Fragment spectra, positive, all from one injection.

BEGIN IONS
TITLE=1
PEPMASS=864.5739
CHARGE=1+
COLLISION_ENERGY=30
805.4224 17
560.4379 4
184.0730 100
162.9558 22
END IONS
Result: Composition C46H84NNaO10P+; not identified further. Another ion of the same compound would help confirm this. Confidence 0.90. Eluted at 391 s.

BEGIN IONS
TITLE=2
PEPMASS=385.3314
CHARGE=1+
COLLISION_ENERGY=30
313.0630 14
158.8425 14
143.0700 100 C7H11O3+
123.1169 20 C9H15+
115.0750 28 C6H11O2+
109.0643 22 C7H9O+
97.0650 23 C6H9O+
71.0853 31 C5H11+
69.9675 13
57.0698 23 C4H9+
END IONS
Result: Composition C23H45O4+; not identified further. Class: Fatty Acyls. Confidence 0.99. Eluted at 392 s.

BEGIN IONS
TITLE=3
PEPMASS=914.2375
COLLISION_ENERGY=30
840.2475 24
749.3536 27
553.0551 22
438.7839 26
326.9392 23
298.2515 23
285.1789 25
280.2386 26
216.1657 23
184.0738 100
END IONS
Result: Unassigned. Eluted at 396 s.

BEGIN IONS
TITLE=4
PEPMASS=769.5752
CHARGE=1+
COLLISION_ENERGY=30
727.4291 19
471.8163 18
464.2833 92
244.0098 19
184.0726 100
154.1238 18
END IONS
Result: Unassigned. Eluted at 411 s.

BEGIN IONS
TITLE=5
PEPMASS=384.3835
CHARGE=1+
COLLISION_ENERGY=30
384.3861 29 precursor
366.3723 20 C24H48NO+ loss of H2O
284.2947 32 C18H38NO+ loss of C6H12O
226.1063 4
102.1277 4 C6H16N+
100.1118 100 C6H14N+
88.1117 8 C5H14N+
83.0856 4 C6H11+
END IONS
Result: C24H50NO2+; most likely C24H49NO2 as [M+H]+. No structure assigned. Class: Fatty Acyls. Confidence 0.88. Eluted at 413 s.

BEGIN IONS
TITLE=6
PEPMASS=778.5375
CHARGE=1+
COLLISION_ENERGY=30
184.0732 100 C5H15NO4P+
END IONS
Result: PC 36:6, C44H76NO8P, [M+H]+; phosphatidylcholine by its class-specific fragments. Only the total of carbons and double bonds is known. Eluted at 421 s.

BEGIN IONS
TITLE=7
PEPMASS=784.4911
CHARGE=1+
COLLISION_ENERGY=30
643.4713 100 C43H63O4+ loss of C2H8NO4P
359.2579 66 C23H35O3+
328.2648 15
201.1637 23 C15H21+
184.0732 73 C5H15NO4P+
159.1170 20 C12H15+
145.1008 21 C11H13+
135.1161 16 C10H15+
133.1007 21 C10H13+
131.0853 40 C10H11+
121.1013 21 C9H13+
119.0851 30 C9H11+
117.0697 33 C9H9+
107.0853 25 C8H11+
105.0697 28 C8H9+
95.0853 27 C7H11+
93.0696 33 C7H9+
91.0541 34 C7H7+
END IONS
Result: Composition C45H71NO8P+; not identified further. Class: Glycerophospholipids. Confidence 0.99. Eluted at 422 s.

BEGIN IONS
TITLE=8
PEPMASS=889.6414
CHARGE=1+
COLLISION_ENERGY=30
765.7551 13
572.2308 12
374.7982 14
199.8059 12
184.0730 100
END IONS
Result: Unassigned. Eluted at 423 s.

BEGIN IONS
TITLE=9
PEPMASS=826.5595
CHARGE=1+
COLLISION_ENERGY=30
767.4521 6
643.4608 22
642.4582 14
184.0731 100 C5H15NO4P+
146.9816 18
END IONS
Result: Composition C45H81NO10P+; not identified further. Class: Glycerophospholipids. Confidence 0.99. Eluted at 424 s.
Candidates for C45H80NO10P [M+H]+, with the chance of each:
- 0.11 CCCCCCCCCCCCCCCCC(=O)OC(COC(=O)CCCC=CCC1C=CC(=O)C1C=CC(O)CCCCC)COP(=O)([O-])OCC[N+](C)(C)C
- 0.07 CCCCCCCCCCCCCCCCC(=O)OCC(COP(=O)([O-])OCC[N+](C)(C)C)OC(=O)CCCC=CCC1C=CC(=O)C1C=CC(O)CCCCC
- 0.82 not listed

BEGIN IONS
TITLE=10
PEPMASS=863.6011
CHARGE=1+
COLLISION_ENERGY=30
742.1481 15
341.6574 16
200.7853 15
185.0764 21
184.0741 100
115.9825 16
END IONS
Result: Not annotated. Eluted at 426 s.

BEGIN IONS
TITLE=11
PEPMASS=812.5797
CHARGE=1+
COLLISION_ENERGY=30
753.4453 18
630.4556 9
629.4545 81 C35H66O7P+ loss of C10H17NO2
607.4726 7
184.0732 100 C5H15NO4P+
146.9817 47
86.0963 20 C5H12N+
END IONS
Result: Tentative composition C45H83NO9P+. Eluted at 432 s.

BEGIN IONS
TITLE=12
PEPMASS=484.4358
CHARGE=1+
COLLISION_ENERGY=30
484.4359 95 precursor
340.3207 100 C21H42NO2+ loss of C8H16O2
300.2874 10
283.2632 18 C18H35O2+
277.8976 5
273.7433 4
129.0915 5 C7H13O2+
123.1168 7 C9H15+
102.0915 4 C5H12NO+
88.1119 6 C5H14N+
73.0284 15 C3H5O2+
END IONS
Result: Composition C29H58NO4+; not identified further. Class: Fatty Acyls. Confidence 0.92. Eluted at 439 s.

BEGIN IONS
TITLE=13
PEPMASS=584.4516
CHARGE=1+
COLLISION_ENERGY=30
584.4525 38 precursor
366.3383 4
340.3723 5
340.3210 100 C21H42NO2+
300.2894 6 C18H38NO2+
283.2627 16 C18H35O2+
192.0895 4
145.0494 5 C6H9O4+
123.1169 13 C9H15+
102.0910 5 C5H12NO+
89.0596 7
END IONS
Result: Composition C33H62NO7+; not identified further. Class: Fatty Acyls. Confidence 0.99. Eluted at 439 s.

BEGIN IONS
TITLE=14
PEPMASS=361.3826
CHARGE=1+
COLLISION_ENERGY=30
361.3831 52 precursor
340.8475 18
319.2691 15
313.6722 16
123.1163 38 C9H15+
123.0808 17
109.1010 62 C8H13+
97.1009 25 C7H13+
95.0852 100 C7H11+
81.0698 48 C6H9+
69.0698 26 C5H9+
57.0698 16 C4H9+
END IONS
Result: Composition C26H49+; not identified further. Confidence 0.92. Eluted at 440 s.

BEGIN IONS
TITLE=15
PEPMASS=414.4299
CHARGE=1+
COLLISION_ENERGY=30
379.3914 43
361.3813 46 C26H49+ loss of 2 H2O + NH3
137.1315 29 C10H17+
119.0853 62
111.1166 56 C8H15+
109.1011 78 C8H13+
97.1012 86 C7H13+
95.0855 100 C7H11+
83.0854 41 C6H11+
81.0699 61 C6H9+
54.0368 33
END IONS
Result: Composition C26H56NO2+; not identified further. Confidence 0.98. Eluted at 440 s.

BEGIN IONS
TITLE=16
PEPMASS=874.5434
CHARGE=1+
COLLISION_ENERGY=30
840.0870 36
751.7124 31
647.5784 31
597.4861 100
419.7939 31
313.2760 39 C22H35N+•
293.2684 34
184.0736 86 C5H15NO4P+
END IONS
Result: Precursor ion composition C45H81NO13P+; no structure assigned. Eluted at 442 s.

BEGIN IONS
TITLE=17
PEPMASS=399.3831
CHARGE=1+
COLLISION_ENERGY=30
381.1760 70
230.1854 59
97.1010 82 C7H13+
96.0205 61
83.0853 100 C6H11+
71.0857 86 C5H11+
69.0697 77 C5H9+
57.0700 97 C4H9+
END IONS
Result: C25H51O3+; most likely C25H50O3 as [M+H]+. No structure assigned. Confidence 0.90. Eluted at 450 s.

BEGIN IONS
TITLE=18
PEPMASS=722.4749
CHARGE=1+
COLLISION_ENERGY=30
582.4625 16
581.4567 100 C38H61O4+ loss of C2H8NO4P
375.2084 9 C22H32O3P+
328.2632 11 C22H34NO+
297.2428 61 C18H33O3+
184.0739 18 C5H15NO4P+
135.1170 12 C10H15+
131.0851 12 C10H11+
123.1170 16 C9H15+
121.1007 11 C9H13+
119.0861 9 C9H11+
109.1014 17 C8H13+
100.9885 9
95.0852 14 C7H11+
93.0696 13 C7H9+
91.0541 12 C7H7+
81.0695 11 C6H9+
79.0541 13 C6H7+
END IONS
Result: Composition C40H69NO8P+; not identified further. Class: Glycerophospholipids. Confidence 1.00. Eluted at 452 s.

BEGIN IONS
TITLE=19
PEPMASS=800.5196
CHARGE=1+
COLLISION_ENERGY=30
800.5174 14 precursor
741.4471 27 C41H67NaO8P+ loss of C3H9N
618.4577 8
617.4538 100
595.4719 11 C39H63O4+
311.2589 6
184.0732 62
146.9816 71 C2H5NaO4P+
86.0963 25 C5H12N+
END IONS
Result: C44H76NNaO8P+; most likely C44H76NO8P as [M+Na]+. No structure assigned. Class: Glycerophospholipids. Confidence 0.92. Eluted at 453 s.

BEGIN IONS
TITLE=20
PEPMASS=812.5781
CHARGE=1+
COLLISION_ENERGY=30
184.0732 100 C5H15NO4P+
86.0966 4 C5H12N+
END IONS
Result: Tentative composition C45H83NO9P+. Eluted at 468 s.

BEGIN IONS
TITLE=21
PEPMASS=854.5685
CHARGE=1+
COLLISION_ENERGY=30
184.0732 100 C5H15NO4P+
END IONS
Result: PC 42:10, C50H80NO8P, [M+H]+; phosphatidylcholine by its class-specific fragments. Eluted at 473 s.

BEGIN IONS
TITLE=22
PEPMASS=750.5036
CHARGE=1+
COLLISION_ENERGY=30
691.4260 38
568.6625 7
567.4395 100 C37H59O4+ loss of C3H15NNaO4P
545.4572 21
537.4700 7
531.4002 7 C31H56NaO5+
463.2242 12
312.0007 8
243.9898 7
184.0739 18
146.9819 56 C2H5NaO4P+
86.0964 23 C5H12N+
END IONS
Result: C40H74NNaO8P+; most likely C40H74NO8P as [M+Na]+. No structure assigned. Class: Glycerophospholipids. Confidence 0.94. Eluted at 475 s.

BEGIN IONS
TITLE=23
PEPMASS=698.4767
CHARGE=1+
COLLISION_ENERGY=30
557.4571 100 C36H61O4+ loss of C2H8NO4P
375.9134 31
372.1804 25 C21H26NO5+
348.2346 29
281.3116 26
END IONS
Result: [M+H]+ of PE 33:4, C38H68NO8P (rule-based lipid annotation). Eluted at 485 s.

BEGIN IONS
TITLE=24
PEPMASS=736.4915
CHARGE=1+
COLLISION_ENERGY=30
596.4731 13
595.4705 100 C39H63O4+ loss of C2H8NO4P
311.2581 69 C19H35O3+
237.2203 8 C16H29O+
184.0740 11 C5H15NO4P+
135.1176 15 C10H15+
134.8693 8
131.0861 12 C10H11+
121.1012 17 C9H13+
118.0254 8
107.0860 9 C8H11+
105.0700 9 C8H9+
95.0853 9 C7H11+
91.0543 12 C7H7+
81.0702 12 C6H9+
79.0540 10 C6H7+
END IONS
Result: Composition C41H71NO8P+; not identified further. Class: Glycerophospholipids. Confidence 1.00. Eluted at 489 s.

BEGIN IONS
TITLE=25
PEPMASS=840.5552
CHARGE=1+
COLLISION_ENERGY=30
624.5126 8 C44H66NO+
185.0780 6
184.0732 100 C5H15NO4P+
102.0552 4 C4H8NO2+
END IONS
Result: The ion is best explained as C49H79NO8P+. Eluted at 490 s.

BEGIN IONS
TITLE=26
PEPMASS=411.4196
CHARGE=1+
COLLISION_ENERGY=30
339.9560 30
242.9286 24
138.9927 27
123.0799 27
109.1011 100 C8H13+
97.1014 74 C7H13+
95.0854 86 C7H11+
85.1020 32 C6H13+
83.0855 72 C6H11+
81.0701 69 C6H9+
69.0697 43 C5H9+
57.0698 51 C4H9+
END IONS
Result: C27H55O2+; most likely C27H54O2 as [M+H]+. No structure assigned. Confidence 0.90. Eluted at 507 s.

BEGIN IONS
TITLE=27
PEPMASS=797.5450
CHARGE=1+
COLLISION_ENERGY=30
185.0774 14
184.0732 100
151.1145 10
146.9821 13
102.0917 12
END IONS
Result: Unassigned. Eluted at 513 s.

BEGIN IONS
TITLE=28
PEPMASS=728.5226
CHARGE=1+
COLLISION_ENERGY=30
599.5049 36
587.5417 98
559.4744 100 C39H61NO+•
531.7133 27
421.7985 28
299.2586 41
213.8120 25
184.0730 65 C5H15NO4P+
170.0576 37 C4H13NO4P+
119.0859 34 C9H11+
85.1011 55 C6H13+
END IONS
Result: phosphatidylcholine; PC 32:3; C40H74NO8P; [M+H]+. Sum composition; the individual chains are not resolved. Eluted at 540 s.

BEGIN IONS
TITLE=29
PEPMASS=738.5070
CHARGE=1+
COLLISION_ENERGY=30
598.4971 14
597.4884 100 C39H65O4+ loss of C2H8NO4P
460.4168 5
337.2738 31 C21H37O3+
316.3538 5
221.8504 5
184.0735 15 C5H15NO4P+
163.1489 7
133.1012 6 C10H13+
123.1170 6 C9H15+
121.1011 13 C9H13+
107.0854 6 C8H11+
95.0852 7 C7H11+
93.0697 14 C7H9+
81.0700 15 C6H9+
79.0541 7 C6H7+
END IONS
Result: Composition C41H73NO8P+; not identified further. Class: Glycerophospholipids. Confidence 1.00. Eluted at 544 s.

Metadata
Source: Caenorhabditis elegans
Mass spectrometer: Thermo Orbitrap ID-X Tribrid
Study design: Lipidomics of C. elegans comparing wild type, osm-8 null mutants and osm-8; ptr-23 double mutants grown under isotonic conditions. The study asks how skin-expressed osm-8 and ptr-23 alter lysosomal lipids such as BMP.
Time: day 1 adult
Method: positive mode lipidomics, C18
Material: whole worms (day 1 adults)
Medium: NGM plates with OP50, 51 mM NaCl
Genotype: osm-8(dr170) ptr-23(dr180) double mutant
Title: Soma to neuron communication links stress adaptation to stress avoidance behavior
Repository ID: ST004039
